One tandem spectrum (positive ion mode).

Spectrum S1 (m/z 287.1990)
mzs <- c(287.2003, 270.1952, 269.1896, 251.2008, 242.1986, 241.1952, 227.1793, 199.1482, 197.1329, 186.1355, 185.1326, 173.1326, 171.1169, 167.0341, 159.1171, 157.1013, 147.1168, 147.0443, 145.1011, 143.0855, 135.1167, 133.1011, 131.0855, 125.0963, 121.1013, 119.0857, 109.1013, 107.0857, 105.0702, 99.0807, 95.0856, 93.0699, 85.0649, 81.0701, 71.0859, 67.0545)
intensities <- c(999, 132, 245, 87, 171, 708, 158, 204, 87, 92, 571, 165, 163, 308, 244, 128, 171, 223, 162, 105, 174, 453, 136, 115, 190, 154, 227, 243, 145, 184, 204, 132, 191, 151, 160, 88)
The ion is C19H27O2+. It comes off at 272 s.
Fragment ions: 67.0545 C5H7+ | 71.0859 C5H11+ | 81.0701 C6H9+ | 85.0649 C5H9O+ | 93.0699 C7H9+ | 95.0856 C7H11+ | 99.0807 C6H11O+ | 105.0702 C8H9+ | 107.0857 C8H11+ | 109.1013 C8H13+ | 119.0857 C9H11+ | 121.1013 C9H13+ | 125.0963 C8H13O+ | 131.0855 C10H11+ | 133.1011 C10H13+ | 135.1167 C10H15+ | 143.0855 C11H11+ | 145.1011 C11H13+ | 147.0443 C9H7O2+ | 147.1168 C11H15+ | 157.1013 C12H13+ | 159.1171 C12H15+ | 171.1169 C13H15+ | 173.1326 C13H17+ | 185.1326 C14H17+ | 197.1329 C15H17+ | 199.1482 C15H19+ | 227.1793 C17H23+ | 241.1952 C18H25+ | 269.1896 C19H25O+ | 287.2003 C19H27O2+ (precursor)

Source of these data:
Source: Mus musculus
Mass spectrometer: Q Exactive
Preparation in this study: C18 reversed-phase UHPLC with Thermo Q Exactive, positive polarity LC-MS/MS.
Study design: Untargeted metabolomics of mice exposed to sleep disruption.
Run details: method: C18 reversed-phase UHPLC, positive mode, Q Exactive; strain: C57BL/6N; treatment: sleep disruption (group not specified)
Data set: ONR MouseStudy
